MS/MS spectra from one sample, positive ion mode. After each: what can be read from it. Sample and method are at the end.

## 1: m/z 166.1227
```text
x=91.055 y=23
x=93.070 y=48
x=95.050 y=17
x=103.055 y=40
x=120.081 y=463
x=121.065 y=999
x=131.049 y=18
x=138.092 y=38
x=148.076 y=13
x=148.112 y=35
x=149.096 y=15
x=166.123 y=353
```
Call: Ion formula C10H16NO+; adduct and structure open. Confidence 1.00. Elutes at 1.2 min.
Peak assignments: 166.123: precursor; 121.065: C8H9O+ loss of C2H7N; 120.081: C8H10N+ loss of C2H6O; 93.070: C7H9+ loss of C3H7NO

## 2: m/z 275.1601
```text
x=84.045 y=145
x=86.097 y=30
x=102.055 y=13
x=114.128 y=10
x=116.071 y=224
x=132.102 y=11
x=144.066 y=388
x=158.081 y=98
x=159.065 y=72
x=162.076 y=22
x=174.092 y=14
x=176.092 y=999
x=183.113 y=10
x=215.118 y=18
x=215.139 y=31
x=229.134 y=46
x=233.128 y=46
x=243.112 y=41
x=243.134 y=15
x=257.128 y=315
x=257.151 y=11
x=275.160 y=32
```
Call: Ion C12H23N2O5+, likely [M+H]+ of C12H22N2O5; structure open. Confidence 0.97. Elutes at 2.9 min.
Peak assignments: 275.160: precursor; 176.092: C7H14NO4+ loss of C5H9NO; 159.065: C7H11O4+; 158.081: C7H12NO3+; 144.066: C6H10NO3+; 116.071: C5H10NO2+; 84.045: C4H6NO+

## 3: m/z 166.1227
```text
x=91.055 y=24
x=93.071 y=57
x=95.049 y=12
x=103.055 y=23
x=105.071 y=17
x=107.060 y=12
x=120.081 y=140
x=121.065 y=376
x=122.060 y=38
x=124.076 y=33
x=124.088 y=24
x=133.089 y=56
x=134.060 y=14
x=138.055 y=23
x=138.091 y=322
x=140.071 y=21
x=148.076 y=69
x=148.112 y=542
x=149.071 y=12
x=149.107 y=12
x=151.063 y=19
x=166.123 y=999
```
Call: Ion formula C10H16NO+; adduct and structure open. Confidence 1.00. Elutes at 1.6 min.
Peak assignments: 166.123: precursor; 148.112: C10H14N+ loss of H2O; 138.091: C8H12NO+ loss of C2H4; 124.076: C7H10NO+ loss of C3H6; 122.060: C7H8NO+ loss of C3H8; 121.065: C8H9O+ loss of C2H7N; 120.081: C8H10N+ loss of C2H6O; 103.055: C8H7+ loss of C2H9NO; 93.071: C7H9+ loss of C3H7NO; 91.055: C7H7+ loss of C3H9NO

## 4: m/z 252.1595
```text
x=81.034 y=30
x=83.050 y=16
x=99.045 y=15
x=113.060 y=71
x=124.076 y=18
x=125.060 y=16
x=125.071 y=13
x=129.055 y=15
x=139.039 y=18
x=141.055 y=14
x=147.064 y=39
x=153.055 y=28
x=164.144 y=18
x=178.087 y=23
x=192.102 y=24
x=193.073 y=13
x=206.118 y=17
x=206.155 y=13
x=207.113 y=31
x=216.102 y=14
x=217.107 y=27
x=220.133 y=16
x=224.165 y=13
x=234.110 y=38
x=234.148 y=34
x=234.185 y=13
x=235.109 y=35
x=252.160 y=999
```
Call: Ion formula C14H22NO3+; adduct and structure open. Confidence 0.92. Elutes at 2.1 min.
Peak assignments: 252.160: precursor; 224.165: C13H22NO2+ loss of CO; 220.133: C13H18NO2+ loss of CH4O; 206.155: C13H20NO+ loss of CH2O2; 206.118: C12H16NO2+ loss of C2H6O; 192.102: C11H14NO2+ loss of C3H8O; 178.087: C10H12NO2+ loss of C4H10O; 164.144: C11H18N+ loss of C3H4O3; 153.055: C8H9O3+ loss of C6H13N; 141.055: C7H9O3+; 139.039: C7H7O3+; 129.055: C6H9O3+; 125.060: C7H9O2+; 124.076: C7H10NO+; 113.060: C6H9O2+; 99.045: C5H7O2+; 83.050: C5H7O+; 81.034: C5H5O+

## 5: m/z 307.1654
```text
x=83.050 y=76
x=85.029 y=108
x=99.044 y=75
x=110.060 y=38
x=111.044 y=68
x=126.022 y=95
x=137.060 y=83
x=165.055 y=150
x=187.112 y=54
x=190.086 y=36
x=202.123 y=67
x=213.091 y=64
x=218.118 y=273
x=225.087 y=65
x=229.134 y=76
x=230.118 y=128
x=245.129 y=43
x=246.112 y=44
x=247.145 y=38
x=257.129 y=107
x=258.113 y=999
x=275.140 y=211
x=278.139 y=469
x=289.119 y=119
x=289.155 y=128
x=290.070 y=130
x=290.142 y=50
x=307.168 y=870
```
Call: Ion C16H23N2O4+, likely [M+H]+ of C16H22N2O4; structure open. Confidence 0.84. Elutes at 2.4 min.
Peak assignments: 307.168: precursor; 278.139: C15H20NO4+ loss of CH3N; 275.140: C15H19N2O3+ loss of CH4O; 258.113: C15H16NO3+ loss of CH7NO; 257.129: C15H17N2O2+ loss of CH6O2; 246.112: C14H16NO3+ loss of C2H7NO; 245.129: C14H17N2O2+ loss of C2H6O2; 230.118: C14H16NO2+ loss of C2H7NO2; 229.134: C14H17N2O+ loss of C2H6O3; 225.087: C10H13N2O4+ loss of C6H10; 218.118: C13H16NO2+ loss of C3H7NO2; 202.123: C13H16NO+; 187.112: C13H15O+; 165.055: C9H9O3+; 137.060: C8H9O2+; 111.044: C6H7O2+; 99.044: C5H7O2+; 85.029: C4H5O2+; 83.050: C5H7O+
Possible structures for C16H22N2O4 [M+H]+ (probability): Diatretol, COC1(CC(C)C)NC(=O)C(O)(Cc2ccccc2)NC1=O (10%); not listed (90%)

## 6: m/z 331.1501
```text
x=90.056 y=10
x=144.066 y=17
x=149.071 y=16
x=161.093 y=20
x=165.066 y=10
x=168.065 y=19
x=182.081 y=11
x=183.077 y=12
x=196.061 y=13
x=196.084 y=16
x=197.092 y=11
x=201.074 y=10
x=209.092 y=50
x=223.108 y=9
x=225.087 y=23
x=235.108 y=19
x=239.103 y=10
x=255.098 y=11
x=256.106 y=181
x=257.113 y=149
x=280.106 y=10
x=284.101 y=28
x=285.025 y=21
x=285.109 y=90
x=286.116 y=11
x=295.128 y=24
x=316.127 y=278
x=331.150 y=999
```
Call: Ion C14H23N2O7+, likely [M+H]+ of C14H22N2O7; structure open. Confidence 0.98. Elutes at 1.1 min.
Peak assignments: 331.150: precursor; 316.127: C13H20N2O7+•; 285.109: C12H17N2O6+ loss of C2H6O; 284.101: C12H16N2O6+•; 257.113: C11H17N2O5+ loss of C3H6O2; 256.106: C11H16N2O5+•; 255.098: C11H15N2O5+ loss of C3H8O2; 235.108: C12H15N2O3+ loss of C2H8O4; 225.087: C10H13N2O4+; 209.092: C10H13N2O3+; 197.092: C9H13N2O3+; 196.061: C9H10NO4+; 183.077: C8H11N2O3+; 182.081: C9H12NO3+; 168.065: C8H10NO3+; 161.093: C6H13N2O3+; 149.071: C8H9N2O+; 144.066: C6H10NO3+

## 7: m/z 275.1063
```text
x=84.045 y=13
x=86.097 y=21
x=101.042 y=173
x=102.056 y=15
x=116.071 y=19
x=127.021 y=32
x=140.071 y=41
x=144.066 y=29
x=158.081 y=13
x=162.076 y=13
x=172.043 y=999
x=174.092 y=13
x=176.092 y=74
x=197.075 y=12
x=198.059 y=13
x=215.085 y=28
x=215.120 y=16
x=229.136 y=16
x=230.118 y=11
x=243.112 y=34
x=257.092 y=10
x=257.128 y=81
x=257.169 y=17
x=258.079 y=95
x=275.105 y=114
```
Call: Ion formula probably C11H19N2O4S+. Confidence 0.63. Elutes at 2.7 min.
Peak assignments: 275.105: precursor; 258.079: C11H16NO4S+ loss of NH3; 176.092: C7H14NO4+ loss of C4H5NS; 172.043: C7H10NO2S+; 140.071: C7H10NO2+; 101.042: C5H9S+

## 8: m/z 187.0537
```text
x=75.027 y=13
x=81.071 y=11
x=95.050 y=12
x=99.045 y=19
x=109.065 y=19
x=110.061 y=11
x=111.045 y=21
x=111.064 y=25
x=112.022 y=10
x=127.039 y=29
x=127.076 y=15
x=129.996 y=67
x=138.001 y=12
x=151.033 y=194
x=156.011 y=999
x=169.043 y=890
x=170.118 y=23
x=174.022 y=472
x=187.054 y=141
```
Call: Ion C7H11N2O2S+, likely [M+H]+ of C7H10N2O2S; structure open. Class: Azoles. Confidence 0.99. Elutes at 2.8 min.
Peak assignments: 187.054: precursor; 169.043: C7H9N2OS+ loss of H2O; 156.011: C6H6NO2S+ loss of CH5N; 151.033: C7H7N2S+ loss of 2 H2O; 129.996: C4H4NO2S+ loss of C3H7N
Possible structures for C7H10N2O2S [M+H]+ (probability): 2-(1-hydroxyethyl)-N-methyl-1,3-thiazole-4-carboxamide, CNC(=O)c1csc(C(C)O)n1 (47%); not listed (53%)

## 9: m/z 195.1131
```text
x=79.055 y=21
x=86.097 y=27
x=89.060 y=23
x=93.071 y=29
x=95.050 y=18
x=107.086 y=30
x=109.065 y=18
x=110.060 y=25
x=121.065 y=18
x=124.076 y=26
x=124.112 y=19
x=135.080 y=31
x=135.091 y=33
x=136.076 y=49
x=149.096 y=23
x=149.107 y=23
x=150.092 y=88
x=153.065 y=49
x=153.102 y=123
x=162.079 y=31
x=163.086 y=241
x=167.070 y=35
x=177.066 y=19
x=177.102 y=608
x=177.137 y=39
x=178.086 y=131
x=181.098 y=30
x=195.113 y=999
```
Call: Ion formula C10H15N2O2+; adduct and structure open. Confidence 1.00. Elutes at 2.7 min.
Peak assignments: 195.113: precursor; 181.098: C9H13N2O2+ loss of CH2; 178.086: C10H12NO2+ loss of NH3; 177.102: C10H13N2O+ loss of H2O; 153.102: C8H13N2O+ loss of C2H2O; 150.092: C9H12NO+ loss of CH3NO; 136.076: C8H10NO+ loss of C2H5NO; 135.091: C8H11N2+ loss of C2H4O2; 135.080: C9H11O+ loss of CH4N2O; 124.076: C7H10NO+ loss of C3H5NO; 110.060: C6H8NO+ loss of C4H7NO; 107.086: C8H11+ loss of C2H4N2O2; 93.071: C7H9+; 86.097: C5H12N+

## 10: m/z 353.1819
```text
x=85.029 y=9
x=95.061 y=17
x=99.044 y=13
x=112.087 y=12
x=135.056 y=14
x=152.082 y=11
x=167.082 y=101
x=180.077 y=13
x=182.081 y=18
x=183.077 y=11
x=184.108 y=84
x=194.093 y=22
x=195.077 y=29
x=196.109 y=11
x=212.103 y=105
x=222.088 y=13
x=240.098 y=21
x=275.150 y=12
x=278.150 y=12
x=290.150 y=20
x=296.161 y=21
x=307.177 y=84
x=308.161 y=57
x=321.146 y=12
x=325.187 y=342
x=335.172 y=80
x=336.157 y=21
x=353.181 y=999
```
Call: Ion formula C16H25N4O5+; adduct and structure open. Confidence 1.00. Elutes at 2.8 min.
Peak assignments: 353.181: precursor; 336.157: C16H22N3O5+ loss of NH3; 335.172: C16H23N4O4+ loss of H2O; 325.187: C15H25N4O4+ loss of CO; 308.161: C15H22N3O4+ loss of CH3NO; 307.177: C15H23N4O3+ loss of CH2O2; 296.161: C14H22N3O4+ loss of C2H3NO; 290.150: C15H20N3O3+ loss of CH5NO2; 240.098: C10H14N3O4+; 212.103: C9H14N3O3+; 195.077: C9H11N2O3+; 194.093: C9H12N3O2+; 184.108: C8H14N3O2+; 167.082: C8H11N2O2+; 135.056: C7H7N2O+; 95.061: C5H7N2+

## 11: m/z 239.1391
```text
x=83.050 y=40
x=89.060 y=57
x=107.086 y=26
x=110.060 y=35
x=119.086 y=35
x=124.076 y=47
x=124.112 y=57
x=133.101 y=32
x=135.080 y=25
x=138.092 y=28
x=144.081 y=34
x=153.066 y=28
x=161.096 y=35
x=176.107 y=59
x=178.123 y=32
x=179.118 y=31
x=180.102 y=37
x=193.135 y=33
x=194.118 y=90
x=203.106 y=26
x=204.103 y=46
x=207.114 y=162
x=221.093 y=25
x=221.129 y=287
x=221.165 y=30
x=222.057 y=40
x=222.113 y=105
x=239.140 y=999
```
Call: Ion C12H19N2O3+, likely [M+H]+ of C12H18N2O3; structure open. Confidence 0.84. Elutes at 2.7 min.
Peak assignments: 239.140: precursor; 222.113: C12H16NO3+ loss of NH3; 221.129: C12H17N2O2+ loss of H2O; 207.114: C11H15N2O2+ loss of CH4O; 204.103: C12H14NO2+ loss of H2O + NH3; 194.118: C11H16NO2+ loss of CH3NO; 193.135: C11H17N2O+ loss of CH2O2; 180.102: C10H14NO2+ loss of C2H5NO; 179.118: C10H15N2O+ loss of C2H4O2; 178.123: C11H16NO+ loss of CH3NO2; 176.107: C11H14NO+ loss of CH5NO2; 161.096: C11H13O+ loss of CH6N2O2; 153.066: C7H9N2O2+ loss of C5H10O; 144.081: C10H10N+ loss of C2H9NO3; 138.092: C8H12NO+; 135.080: C9H11O+; 124.112: C8H14N+; 124.076: C7H10NO+; 119.086: C9H11+; 110.060: C6H8NO+; 107.086: C8H11+; 83.050: C5H7O+
Possible structures for C12H18N2O3 [M+H]+ (probability): Secobarbital, C=CCC1(C(C)CCC)C(O)=NC(=O)N=C1O (12%); not listed (88%)

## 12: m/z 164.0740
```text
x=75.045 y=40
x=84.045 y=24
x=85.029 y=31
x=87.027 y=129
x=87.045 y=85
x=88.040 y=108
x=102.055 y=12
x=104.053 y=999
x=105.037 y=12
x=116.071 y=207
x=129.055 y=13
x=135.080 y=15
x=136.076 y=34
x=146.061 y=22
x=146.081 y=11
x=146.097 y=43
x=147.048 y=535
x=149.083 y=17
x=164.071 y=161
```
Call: Ion formula C6H14NO2S+; adduct and structure open. Class: Carboxylic acids and derivatives. Confidence 1.00. Elutes at 1.3 min.
Peak assignments: 147.048: C6H11O2S+ loss of NH3; 116.071: C5H10NO2+ loss of CH4S; 104.053: C4H10NS+ loss of C2H4O2; 88.040: C3H6NO2+ loss of C3H8S; 87.045: C4H7O2+ loss of C2H7NS; 87.027: C4H7S+ loss of C2H7NO2

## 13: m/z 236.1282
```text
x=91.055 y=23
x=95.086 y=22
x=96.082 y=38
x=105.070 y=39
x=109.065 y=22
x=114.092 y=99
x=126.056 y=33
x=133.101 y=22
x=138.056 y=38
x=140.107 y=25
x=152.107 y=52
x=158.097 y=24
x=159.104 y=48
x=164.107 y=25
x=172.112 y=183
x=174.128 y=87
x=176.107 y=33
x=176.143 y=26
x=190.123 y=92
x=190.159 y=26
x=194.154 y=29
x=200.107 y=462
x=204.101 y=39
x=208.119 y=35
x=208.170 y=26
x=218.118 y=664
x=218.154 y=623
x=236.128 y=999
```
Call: Ion formula C13H18NO3+; adduct and structure open. Confidence 0.99. Elutes at 2.4 min.
Peak assignments: 236.128: precursor; 218.118: C13H16NO2+ loss of H2O; 200.107: C13H14NO+ loss of 2 H2O; 190.123: C12H16NO+ loss of CH2O2; 176.107: C11H14NO+ loss of C2H4O2; 174.128: C12H16N+ loss of CH2O3; 172.112: C12H14N+ loss of CH2O2 + H2O; 152.107: C9H14NO+ loss of C4H4O2; 138.056: C7H8NO2+ loss of C6H10O; 126.056: C6H8NO2+; 114.092: C6H12NO+; 105.070: C8H9+; 96.082: C6H10N+

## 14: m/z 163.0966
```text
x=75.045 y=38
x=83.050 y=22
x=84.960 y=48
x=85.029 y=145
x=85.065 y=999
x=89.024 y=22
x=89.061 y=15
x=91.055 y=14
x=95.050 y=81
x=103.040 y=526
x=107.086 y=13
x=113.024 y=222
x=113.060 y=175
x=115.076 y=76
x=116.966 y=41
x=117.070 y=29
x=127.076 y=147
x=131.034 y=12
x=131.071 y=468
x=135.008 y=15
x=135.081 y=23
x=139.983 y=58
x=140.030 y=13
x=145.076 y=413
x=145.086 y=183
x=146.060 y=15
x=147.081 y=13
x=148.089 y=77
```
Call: Ion formula C7H15O4+; adduct and structure open. Confidence 1.00. Elutes at 1.9 min.
Peak assignments: 131.071: C6H11O3+ loss of CH4O; 127.076: C7H11O2+ loss of 2 H2O; 115.076: C6H11O2+ loss of CH4O2; 113.060: C6H9O2+ loss of CH6O2; 103.040: C4H7O3+ loss of C3H8O; 95.050: C6H7O+ loss of CH8O3; 85.065: C5H9O+ loss of C2H6O3; 85.029: C4H5O2+ loss of C3H10O2

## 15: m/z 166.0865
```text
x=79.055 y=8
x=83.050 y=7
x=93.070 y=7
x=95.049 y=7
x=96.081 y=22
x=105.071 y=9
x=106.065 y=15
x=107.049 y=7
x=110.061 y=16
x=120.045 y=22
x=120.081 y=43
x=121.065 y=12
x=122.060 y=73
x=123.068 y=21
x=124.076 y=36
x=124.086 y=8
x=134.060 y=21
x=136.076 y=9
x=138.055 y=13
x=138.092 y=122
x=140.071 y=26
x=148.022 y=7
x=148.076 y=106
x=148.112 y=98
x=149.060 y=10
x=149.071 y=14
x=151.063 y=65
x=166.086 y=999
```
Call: Ion formula C9H12NO2+; adduct and structure open. Confidence 1.00. Elutes at 2.0 min.
Peak assignments: 166.086: precursor; 151.063: C8H9NO2+•; 149.060: C9H9O2+ loss of NH3; 148.076: C9H10NO+ loss of H2O; 140.071: C7H10NO2+ loss of C2H2; 138.092: C8H12NO+ loss of CO; 138.055: C7H8NO2+ loss of C2H4; 136.076: C8H10NO+ loss of CH2O; 134.060: C8H8NO+ loss of CH4O; 124.076: C7H10NO+ loss of C2H2O; 123.068: C7H9NO+•; 122.060: C7H8NO+ loss of C2H4O; 121.065: C8H9O+ loss of CH3NO; 120.081: C8H10N+ loss of CH2O2; 120.045: C7H6NO+ loss of C2H6O; 110.061: C6H8NO+ loss of C3H4O; 107.049: C7H7O+ loss of C2H5NO; 106.065: C7H8N+ loss of C2H4O2; 105.071: C8H9+ loss of CH3NO2; 96.081: C6H10N+ loss of C3H2O2; 95.049: C6H7O+ loss of C3H5NO; 93.070: C7H9+ loss of C2H3NO2; 83.050: C5H7O+ loss of C4H5NO; 79.055: C6H7+ loss of C3H5NO2

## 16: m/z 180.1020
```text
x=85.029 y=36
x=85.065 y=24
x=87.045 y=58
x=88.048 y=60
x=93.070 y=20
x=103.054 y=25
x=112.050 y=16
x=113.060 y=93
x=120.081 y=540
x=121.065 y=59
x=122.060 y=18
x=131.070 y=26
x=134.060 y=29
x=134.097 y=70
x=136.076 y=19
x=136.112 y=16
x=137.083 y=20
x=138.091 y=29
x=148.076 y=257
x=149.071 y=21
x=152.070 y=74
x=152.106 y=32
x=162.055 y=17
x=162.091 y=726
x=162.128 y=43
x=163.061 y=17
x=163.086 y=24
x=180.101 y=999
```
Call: Ion C10H14NO2+, likely [M+H]+ of C10H13NO2; structure open. Confidence 0.81. Elutes at 1.5 min.
Peak assignments: 180.101: precursor; 162.091: C10H12NO+ loss of H2O; 152.070: C8H10NO2+ loss of C2H4; 148.076: C9H10NO+ loss of CH4O; 134.097: C9H12N+ loss of CH2O2; 121.065: C8H9O+ loss of C2H5NO; 120.081: C8H10N+ loss of C2H4O2; 113.060: C6H9O2+ loss of C4H5N; 87.045: C4H7O2+ loss of C6H7N; 85.029: C4H5O2+ loss of C6H9N

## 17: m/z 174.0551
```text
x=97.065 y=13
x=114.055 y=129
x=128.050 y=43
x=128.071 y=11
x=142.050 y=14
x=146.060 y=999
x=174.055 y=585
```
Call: Ion formula C10H8NO2+; adduct and structure open. Confidence 1.00. Elutes at 2.9 min.
Peak assignments: 174.055: precursor; 146.060: C9H8NO+ loss of CO; 128.050: C9H6N+ loss of CH2O2

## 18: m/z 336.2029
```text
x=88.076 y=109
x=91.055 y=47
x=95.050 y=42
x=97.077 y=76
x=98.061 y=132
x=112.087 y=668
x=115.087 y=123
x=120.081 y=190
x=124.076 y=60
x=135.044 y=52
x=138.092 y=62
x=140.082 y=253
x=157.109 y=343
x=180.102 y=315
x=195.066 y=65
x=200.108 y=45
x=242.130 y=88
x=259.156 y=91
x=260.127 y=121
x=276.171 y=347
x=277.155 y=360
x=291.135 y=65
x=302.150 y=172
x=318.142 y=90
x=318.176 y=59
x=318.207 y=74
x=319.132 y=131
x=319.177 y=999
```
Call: Ion C16H26N5O3+, likely [M+H]+ of C16H25N5O3; structure open. Class: Carboxylic acids and derivatives. Confidence 0.96. Elutes at 2.8 min.
Peak assignments: 319.177: C16H23N4O3+ loss of NH3; 277.155: C15H21N2O3+ loss of CH5N3; 276.171: C15H22N3O2+ loss of CH4N2O; 260.127: C13H16N4O2+•; 259.156: C14H19N4O+ loss of C2H7NO2; 242.130: C14H16N3O+ loss of C2H10N2O2; 200.108: C13H14NO+; 180.102: C10H14NO2+; 157.109: C6H13N4O+; 140.082: C6H10N3O+; 138.092: C8H12NO+; 135.044: C8H7O2+; 124.076: C7H10NO+; 120.081: C8H10N+; 115.087: C5H11N2O+; 112.087: C5H10N3+; 98.061: C5H8NO+; 97.077: C5H9N2+; 95.050: C6H7O+; 91.055: C7H7+; 88.076: C4H10NO+

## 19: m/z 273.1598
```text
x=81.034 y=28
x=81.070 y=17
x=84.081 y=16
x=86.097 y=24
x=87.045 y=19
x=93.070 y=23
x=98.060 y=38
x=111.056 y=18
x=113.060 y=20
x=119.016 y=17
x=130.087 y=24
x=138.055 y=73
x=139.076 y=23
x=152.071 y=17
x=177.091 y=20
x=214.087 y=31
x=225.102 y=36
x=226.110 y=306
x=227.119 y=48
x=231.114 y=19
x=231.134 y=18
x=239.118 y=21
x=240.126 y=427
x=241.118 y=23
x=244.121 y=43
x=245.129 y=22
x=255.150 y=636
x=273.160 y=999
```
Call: Ion C16H21N2O2+, likely [M+H]+ of C16H20N2O2; structure open. Confidence 0.92. Elutes at 2.7 min.
Peak assignments: 273.160: precursor; 255.150: C16H19N2O+ loss of H2O; 240.126: C15H16N2O+•; 227.119: C14H15N2O+ loss of C2H6O; 226.110: C14H14N2O+•; 225.102: C14H13N2O+ loss of C2H8O; 214.087: C13H12NO2+ loss of C3H9N; 138.055: C7H8NO2+; 98.060: C5H8NO+; 81.034: C5H5O+

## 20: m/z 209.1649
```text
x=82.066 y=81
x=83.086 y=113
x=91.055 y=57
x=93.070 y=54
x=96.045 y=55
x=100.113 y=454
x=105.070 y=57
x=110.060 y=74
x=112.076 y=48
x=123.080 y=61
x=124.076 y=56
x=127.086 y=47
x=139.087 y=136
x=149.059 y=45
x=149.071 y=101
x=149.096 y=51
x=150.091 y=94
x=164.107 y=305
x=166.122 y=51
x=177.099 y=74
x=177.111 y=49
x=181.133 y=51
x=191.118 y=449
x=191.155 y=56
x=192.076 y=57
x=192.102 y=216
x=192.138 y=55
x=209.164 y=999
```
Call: Ion formula C12H21N2O+; adduct and structure open. Confidence 0.96. Elutes at 2.9 min.
Peak assignments: 209.164: precursor; 191.155: C12H19N2+ loss of H2O; 181.133: C10H17N2O+ loss of C2H4; 166.122: C10H16NO+ loss of C2H5N; 164.107: C10H14NO+ loss of C2H7N; 150.091: C9H12NO+ loss of C3H9N; 149.096: C10H13O+ loss of C2H8N2; 139.087: C7H11N2O+ loss of C5H10; 127.086: C6H11N2O+ loss of C6H10; 124.076: C7H10NO+ loss of C5H11N; 123.080: C8H11O+ loss of C4H10N2; 112.076: C6H10NO+ loss of C6H11N; 110.060: C6H8NO+ loss of C6H13N; 105.070: C8H9+; 100.113: C6H14N+; 96.045: C5H6NO+; 93.070: C7H9+; 91.055: C7H7+; 83.086: C6H11+; 82.066: C5H8N+

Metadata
Source given for the study: environmental samples
MS platform: Q Exactive
Study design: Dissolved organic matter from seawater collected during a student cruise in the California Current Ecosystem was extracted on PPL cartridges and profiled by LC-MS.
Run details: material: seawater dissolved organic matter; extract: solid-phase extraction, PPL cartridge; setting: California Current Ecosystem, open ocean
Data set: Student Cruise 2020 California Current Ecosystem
